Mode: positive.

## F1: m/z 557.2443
75.0442 7 C3H7O2+
81.0336 5 C5H5O+
85.0285 5 C4H5O2+
95.0493 15 C6H7O+
99.0440 27 C5H7O2+
109.0284 12 C6H5O2+
127.0393 5 C6H7O3+
127.0753 5 C7H11O2+
141.0543 20 C7H9O3+
155.0702 100 C8H11O3+
159.0652 6 C7H11O4+
Which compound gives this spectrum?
The ion is C23H41O15+. (p = 0.97). It comes off at 5.2 min.

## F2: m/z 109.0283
53.0391 16 C4H5+ (loss of C2O2)
55.0183 12 C3H3O+ (loss of C3H2O)
81.0336 100 C5H5O+ (loss of CO)
87.0041 12
109.0284 73 C6H5O2+ precursor
Best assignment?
The ion is C6H5O2+. (p = 1.00). It comes off at 5.1 min.

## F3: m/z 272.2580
57.0704 6 C4H9+
58.0656 11 C3H8N+
71.0858 4 C5H11+
84.9598 4
86.0600 5 C4H8NO+ (loss of C12H26O)
100.0757 11 C5H10NO+ (loss of C11H24O)
104.0706 19 C4H10NO2+ (loss of C12H24)
192.9102 4
254.2475 56 C16H32NO+ (loss of H2O)
255.2512 6
272.2581 100 C16H34NO2+ precursor
Identity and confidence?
Ion C16H34NO2+, likely [M+H]+ of C16H33NO2; structure open. (p = 0.78). It comes off at 5.2 min.
Ranked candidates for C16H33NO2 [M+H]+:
CCCCCCCCCCCCN1CCOC(O)C1 (in silico) (0.11)
none of these (0.89)

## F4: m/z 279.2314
67.0546 53 C5H7+
69.0703 19 C5H9+
71.0857 30 C5H11+
80.9482 8
81.0700 100 C6H9+ (loss of C12H22O2)
85.1015 8 C6H13+ (loss of C12H18O2)
91.9121 16
93.0699 8 C7H9+ (loss of C11H22O2)
95.0855 91 C7H11+ (loss of C11H20O2)
99.0805 27 C6H11O+ (loss of C12H20O)
107.0856 17 C8H11+ (loss of C10H20O2)
109.1011 39 C8H13+ (loss of C10H18O2)
113.0962 9 C7H13O+ (loss of C11H18O)
123.1171 23 C9H15+ (loss of C9H16O2)
131.0853 15 C10H11+ (loss of C8H20O2)
133.1010 10 C10H13+ (loss of C8H18O2)
135.1168 9 C10H15+ (loss of C8H16O2)
137.1322 16 C10H17+ (loss of C8H14O2)
147.1167 23 C11H15+ (loss of C7H16O2)
173.1322 18
261.2213 8 C18H29O+ (loss of H2O)
279.2310 93 C18H31O2+ precursor
Which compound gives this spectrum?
The ion is C18H31O2+. (p = 1.00). It comes off at 5.4 min.

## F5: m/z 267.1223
71.0494 13 C4H7O+ (loss of C10H12O4)
81.0337 4 C5H5O+ (loss of C9H14O4)
83.0492 20 C5H7O+ (loss of C9H12O4)
101.0595 11 C5H9O2+ (loss of C9H10O3)
107.0492 100 C7H7O+ (loss of C7H12O4)
109.0282 5 C6H5O2+ (loss of C8H14O3)
149.0600 5 C9H9O2+ (loss of C5H10O3)
267.1221 39 C14H19O5+ precursor
Best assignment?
The ion is C14H19O5+. (p = 0.99). It comes off at 5.3 min.

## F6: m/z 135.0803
79.0545 8 C6H7+ (loss of C3H4O)
91.0543 12 C7H7+ (loss of C2H4O)
105.0699 13 C8H9+ (loss of CH2O)
107.0495 6 C7H7O+ (loss of C2H4)
107.0855 100 C8H11+ (loss of CO)
135.0804 11 C9H11O+ precursor
What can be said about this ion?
The ion is C9H11O+. (p = 1.00). It comes off at 5.5 min.

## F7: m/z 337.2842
92.9415 3
200.0921 3
224.2837 2
319.2743 17 C20H35N2O+ (loss of H2O)
337.2844 100 C20H37N2O2+ precursor
Annotation?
The ion is C20H37N2O2+. (p = 0.94). It comes off at 5.1 min.

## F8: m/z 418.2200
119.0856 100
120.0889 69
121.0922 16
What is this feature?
Not annotated. It comes off at 5.6 min.

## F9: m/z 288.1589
59.0496 3
86.0965 19 C5H12N+
90.9765 6
112.0756 5 C6H10NO+ (loss of C11H12O2)
116.0706 11
135.0440 54 C8H7O2+ (loss of C9H15NO)
136.0477 2
138.0912 7 C8H12NO+ (loss of C9H10O2)
288.1591 100 C17H22NO3+ precursor
What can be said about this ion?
[M+H]+ of C17H21NO3. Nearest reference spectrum Piperanine, O=C(C=CCCc1ccc2c(c1)OCO2)N1CCCCC1; the fit is partial, so an isomer is as likely. It comes off at 5.2 min.

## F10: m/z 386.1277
56.9528 3
75.0149 3
106.0651 5 C7H8N+
108.0450 5 C6H6NO+
156.0123 5 C6H6NO2S+
186.1271 4
220.2021 4
227.7392 4
229.1082 55 C12H13N4O+ (loss of C6H7NO2S)
230.1160 19 C12H14N4O+•
231.1237 25 C12H15N4O+ (loss of C6H5NO2S)
287.1069 4
293.0703 5 C12H13N4O3S+ (loss of C6H7N)
386.1281 100 C18H20N5O3S+ precursor
What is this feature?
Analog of Sulfapyrazole (Cc1cc(NS(=O)(=O)c2ccc(N)cc2)n(-c2ccccc2)n1); mass difference +57.0215, +C2H3NO. That gives C18H19N5O3S ([M+H]+). The scaffold is a hypothesis. It comes off at 5.1 min.

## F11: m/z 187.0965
59.0496 6 C3H7O+ (loss of C6H8O3)
67.0548 6 C5H7+ (loss of C4H8O4)
71.0494 4 C4H7O+ (loss of C5H8O3)
75.0444 6 C3H7O2+ (loss of C6H8O2)
81.0337 7 C5H5O+ (loss of C4H10O3)
83.0491 8 C5H7O+ (loss of C4H8O3)
83.0858 9 C6H11+ (loss of C3H4O4)
84.9598 5
88.0218 45
95.0492 52 C6H7O+ (loss of C3H8O3)
97.0650 19 C6H9O+ (loss of C3H6O3)
101.0597 7 C5H9O2+ (loss of C4H6O2)
111.0441 79 C6H7O2+ (loss of C3H8O2)
112.0519 25
127.0754 100 C7H11O2+ (loss of C2H4O2)
131.0862 4
155.0707 23 C8H11O3+ (loss of CH4O)
187.0968 21 C9H15O4+ precursor
What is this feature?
The ion is C9H15O4+. (p = 0.98). It comes off at 5.5 min.

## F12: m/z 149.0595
65.0391 16 C5H5+ (loss of C4H4O2)
81.0701 8
86.0845 8
90.9035 15
91.0542 22 C7H7+ (loss of C2H2O2)
93.0696 61 C7H9+ (loss of C2O2)
105.0699 8 C8H9+ (loss of CO2)
107.0494 10 C7H7O+ (loss of C2H2O)
107.0853 46
109.0282 10 C6H5O2+ (loss of C3H4)
109.0759 11
110.0837 8
121.0282 70 C7H5O2+ (loss of C2H4)
121.0652 53 C8H9O+ (loss of CO)
121.1012 16
122.0188 18
130.0289 14
149.0603 100 C9H9O2+ precursor
Identity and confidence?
The ion is C9H9O2+. (p = 1.00). It comes off at 5.1 min.

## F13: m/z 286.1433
112.0758 6 C6H10NO+ (piece *C(=O)N1CCCCC1)
135.0441 17 C8H7O2+ (loss of C9H13NO)
143.0493 5 C10H7O+ (loss of C7H13NO2)
171.0441 7 C11H7O2+ (loss of C6H13NO)
173.0599 4 C11H9O2+ (piece *C=CC=Cc1ccc2c(c1)OCO2)
201.0547 100 C12H9O3+ (piece *C(=O)C=CC=Cc1ccc2c(c1)OCO2)
202.0579 6
286.1436 63 C17H20NO3+ precursor
Best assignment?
C17H19NO3, seen as [M+H]+. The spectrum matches Piperine, O=C(C=CC=Cc1ccc2c(c1)OCO2)N1CCCCC1 (MSI level 2). It comes off at 5.3 min.

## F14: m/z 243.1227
59.0496 95 C3H7O+ (loss of C9H12O4)
81.0335 9 C5H5O+ (loss of C7H14O4)
97.0647 6 C6H9O+ (loss of C6H10O4)
103.0753 30 C5H11O2+ (loss of C7H8O3)
109.0285 24 C6H5O2+ (loss of C6H14O3)
125.0596 9 C7H9O2+ (loss of C5H10O3)
127.0390 10 C6H7O3+ (loss of C6H12O2)
139.0388 7 C7H7O3+ (loss of C5H12O2)
140.0468 6
141.0545 22 C7H9O3+ (loss of C5H10O2)
185.0808 32 C9H13O4+ (loss of C3H6O)
243.1226 100 C12H19O5+ precursor
Best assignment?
The ion is C12H19O5+. (p = 0.99). It comes off at 5.5 min.

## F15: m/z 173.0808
53.0391 20 C4H5+ (loss of C4H8O4)
59.0497 13 C3H7O+ (loss of C5H6O3)
71.0495 38 C4H7O+ (loss of C4H6O3)
75.0443 21 C3H7O2+ (loss of C5H6O2)
81.0337 100 C5H5O+ (loss of C3H8O3)
85.0649 20 C5H9O+ (loss of C3H4O3)
87.0441 13 C4H7O2+ (loss of C4H6O2)
90.9033 20
95.0492 77 C6H7O+ (loss of C2H6O3)
97.0285 32 C5H5O2+ (loss of C3H8O2)
99.0441 34 C5H7O2+ (loss of C3H6O2)
109.0285 23 C6H5O2+ (loss of C2H8O2)
111.0442 27 C6H7O2+ (loss of C2H6O2)
113.0597 79 C6H9O2+ (loss of C2H4O2)
115.0391 18 C5H7O3+ (loss of C3H6O)
122.0193 14
127.0753 45 C7H11O2+ (loss of CH2O2)
131.9298 24
141.0547 40 C7H9O3+ (loss of CH4O)
149.9405 53
150.0143 23
173.0808 43 C8H13O4+ precursor
What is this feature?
The ion is C8H13O4+. (p = 1.00). It comes off at 5.4 min.

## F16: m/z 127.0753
53.0391 4 C4H5+ (loss of C3H6O2)
57.9353 2
65.0390 2 C5H5+ (loss of C2H6O2)
67.0546 8 C5H7+ (loss of C2H4O2)
71.0495 3 C4H7O+ (loss of C3H4O)
81.0337 17 C5H5O+ (loss of C2H6O)
84.9599 5
95.0492 52 C6H7O+ (loss of CH4O)
97.0649 15 C6H9O+ (loss of CH2O)
109.0285 3
112.0518 4
116.9719 2
127.0754 100 C7H11O2+ precursor
Best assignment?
Ion C7H11O2+, likely [M+H]+ of C7H10O2; structure open. (p = 0.75). It comes off at 5.7 min.

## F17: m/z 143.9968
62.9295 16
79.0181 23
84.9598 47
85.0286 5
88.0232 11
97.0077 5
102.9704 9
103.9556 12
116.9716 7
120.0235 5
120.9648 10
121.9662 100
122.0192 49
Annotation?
No confident match or formula. It comes off at 6.0 min.

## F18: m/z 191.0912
55.0183 6 C3H3O+ (loss of C5H12O4)
59.0496 19 C3H7O+ (loss of C5H8O4)
69.0337 22 C4H5O+ (loss of C4H10O4)
71.0495 31 C4H7O+ (loss of C4H8O4)
75.0444 61 C3H7O2+ (loss of C5H8O3)
81.0338 27 C5H5O+ (loss of C3H10O4)
85.0286 78 C4H5O2+ (loss of C4H10O3)
87.0441 20 C4H7O2+ (loss of C4H8O3)
95.0492 81 C6H7O+ (loss of C2H8O4)
97.0285 18 C5H5O2+ (loss of C3H10O3)
97.0648 12 C6H9O+ (loss of C2H6O4)
99.0441 100 C5H7O2+ (loss of C3H8O3)
109.0284 31 C6H5O2+ (loss of C2H10O3)
111.0440 5 C6H7O2+ (loss of C2H8O3)
113.0597 13 C6H9O2+ (loss of C2H6O3)
117.0547 6 C5H9O3+ (loss of C3H6O2)
125.0597 27 C7H9O2+ (loss of CH6O3)
127.0390 12 C6H7O3+ (loss of C2H8O2)
127.0754 22 C7H11O2+ (loss of CH2O2 + H2O)
131.0493 11
141.0547 12 C7H9O3+ (loss of CH6O2)
155.0701 28 C8H11O3+ (loss of 2 H2O)
Annotation?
The ion is C8H15O5+. (p = 1.00). It comes off at 5.4 min.
Ranked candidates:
2,3-dimethoxy-6,8-dioxabicyclo[3.2.1]octan-4-ol, COC1C2COC(O2)C(O)C1OC as [M+H]+ (0.10)
COCC1OC(O)C(OC)C(O)C1O as [M+H-H2O]+ (0.09)
none of these (0.81)

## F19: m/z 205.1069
71.0495 30 C4H7O+ (loss of C5H10O4)
75.0443 29 C3H7O2+ (loss of C6H10O3)
81.0337 21 C5H5O+ (loss of C4H12O4)
84.9599 19
95.0492 100 C6H7O+ (loss of C3H10O4)
97.0285 6 C5H5O2+ (loss of C4H12O3)
97.0648 11 C6H9O+ (loss of C3H8O4)
99.0441 91 C5H7O2+ (loss of C4H10O3)
113.0597 7 C6H9O2+ (loss of C3H8O3)
113.9638 68
123.0444 5 C7H7O2+ (loss of C2H10O3)
125.0598 48 C7H9O2+ (loss of C2H8O3)
127.0752 25 C7H11O2+ (loss of C2H6O3)
129.0543 5 C6H9O3+ (loss of C3H8O2)
131.9743 37
141.0548 14 C7H9O3+ (loss of C2H8O2)
155.0705 53 C8H11O3+ (loss of CH6O2)
What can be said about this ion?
The ion is C9H17O5+. (p = 0.99). It comes off at 5.4 min.

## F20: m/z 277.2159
55.0547 6 C4H7+
59.0498 8 C3H7O+
67.0546 7 C5H7+
69.0702 5 C5H9+
79.0544 26 C6H7+ (loss of C12H22O2)
81.0700 22 C6H9+ (loss of C12H20O2)
91.0544 7 C7H7+ (loss of C11H22O2)
91.9118 6
93.0699 43 C7H9+ (loss of C11H20O2)
95.0856 19 C7H11+ (loss of C11H18O2)
107.0855 25 C8H11+ (loss of C10H18O2)
109.1014 6 C8H13+ (loss of C10H16O2)
119.0855 7 C9H11+ (loss of C9H18O2)
121.1013 22 C9H13+ (loss of C9H16O2)
135.1169 18 C10H15+ (loss of C8H14O2)
147.1177 9 C11H15+ (loss of C7H14O2)
149.1323 8 C11H17+ (loss of C7H12O2)
193.1249 5
198.8535 6
259.2061 7 C18H27O+ (loss of H2O)
272.8540 9
277.2163 100 C18H29O2+ precursor
Best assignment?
The ion is C18H29O2+. (p = 1.00). It comes off at 5.7 min.

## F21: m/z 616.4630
57.0704 25 C4H9+
70.9135 4
71.0859 41 C5H11+
83.0858 7 C6H11+
85.1015 52 C6H13+
87.0440 9 C4H7O2+
89.0598 100 C4H9O2+
117.0909 5 C6H13O2+
133.0862 56 C6H13O3+
135.9801 4
150.8804 4
151.0732 4
155.0704 7 C8H11O3+
175.9595 5
177.1130 9 C8H17O4+
304.8582 5
421.0793 5
Identity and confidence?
Ion C30H66NO11+, likely [M+NH4]+ of C30H62O11; structure open. (p = 0.96). It comes off at 6.0 min.
Ranked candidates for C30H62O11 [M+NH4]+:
CCCCCCCCCCOCCOCCOCCOCCOCCOCCOCCOCCOCCOCCO (0.46)
none of these (0.54)

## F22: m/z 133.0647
53.0392 3 C4H5+ (loss of C5H4O)
72.9375 4
79.0544 23 C6H7+ (loss of C3H2O)
89.0022 3
92.9000 10
103.0542 8 C8H7+ (loss of CH2O)
105.0700 59 C8H9+ (loss of CO)
123.0804 20
133.0650 100 C9H9O+ precursor
Identity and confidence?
The ion is C9H9O+. (p = 1.00). It comes off at 5.9 min.

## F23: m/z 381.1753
75.0444 11 C3H7O2+
81.0338 8 C5H5O+
85.0284 14 C4H5O2+
95.0492 26 C6H7O+
97.0285 4 C5H5O2+
99.0441 39 C5H7O2+
109.0284 7 C6H5O2+
113.0595 7 C6H9O2+
125.0595 17 C7H9O2+
127.0386 7 C6H7O3+
127.0753 12 C7H11O2+
141.0543 17 C7H9O3+
155.0704 100 C8H11O3+
173.0809 9 C8H13O4+
Best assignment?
The ion is C16H29O10+. (p = 0.98). It comes off at 5.4 min.
Ranked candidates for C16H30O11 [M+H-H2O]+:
COCC1OC(OC2C(COC)OC(O)C(OC)C2O)C(OC)C(O)C1O (0.30)
COCC1OC(OC2C(COC)OC(O)C(O)C2OC)C(O)C(OC)C1O (0.12)
none of these (0.58)

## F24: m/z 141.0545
53.0391 12 C4H5+ (loss of C3H4O3)
55.0184 6 C3H3O+ (loss of C4H6O2)
55.0548 6 C4H7+ (loss of C3H2O3)
56.9428 4
67.9352 6
71.0495 15 C4H7O+ (loss of C3H2O2)
72.9374 14
74.0967 5
81.0337 62 C5H5O+ (loss of C2H4O2)
83.0129 4 C4H3O2+ (loss of C3H6O)
85.0648 10 C5H9O+ (loss of C2O2)
90.9477 8
95.0491 6 C6H7O+ (loss of CH2O2)
99.0441 4 C5H7O2+ (loss of C2H2O)
109.0284 100 C6H5O2+ (loss of CH4O)
111.0441 7 C6H7O2+ (loss of CH2O)
113.0597 44 C6H9O2+ (loss of CO)
113.9637 16
116.9720 5
118.9674 14
131.9744 7
141.0546 59 C7H9O3+ precursor
Annotation?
The ion is C7H9O3+. (p = 1.00). It comes off at 5.5 min.

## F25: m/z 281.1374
57.0340 16 C3H5O+
61.0289 13 C2H5O2+
69.0338 41 C4H5O+
81.0337 6 C5H5O+
83.0493 15 C5H7O+ (loss of C10H14O4)
85.0286 16 C4H5O2+ (loss of C11H16O3)
91.0390 10 C3H7O3+ (loss of C12H14O2)
107.0856 53 C8H11+ (loss of C7H10O5)
111.0441 13 C6H7O2+ (loss of C9H14O3)
119.0855 8 C9H11+ (loss of C6H10O5)
129.0546 10 C6H9O3+ (loss of C9H12O2)
135.0805 100 C9H11O+ (loss of C6H10O4)
136.0837 4
147.0650 5 C6H11O4+ (loss of C9H10O)
Which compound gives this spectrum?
The ion is C15H21O5+. (p = 1.00). It comes off at 5.5 min.
Ranked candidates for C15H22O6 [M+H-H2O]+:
Cc1ccc(C2OC(CO)C(O)C(C(O)CO)O2)cc1C (0.27)
Cc1ccc(C2OCC(O)C(C(O)C(O)CO)O2)cc1C (0.09)
Cc1ccc(C2OCC(O)C(C(O)C(O)CO)O2)c(C)c1 (0.07)
none of these (0.57)

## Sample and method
Sample origin: Homo sapiens
Acquired on: Q Exactive
Study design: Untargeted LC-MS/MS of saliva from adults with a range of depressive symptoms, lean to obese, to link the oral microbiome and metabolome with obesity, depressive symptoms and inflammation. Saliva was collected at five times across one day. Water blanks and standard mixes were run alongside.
Time: 19:00 h
Extract: 80% methanol
Material: saliva
Data set: SEED - Saliva Dataset
Keywords: saliva, human, SEED
Repository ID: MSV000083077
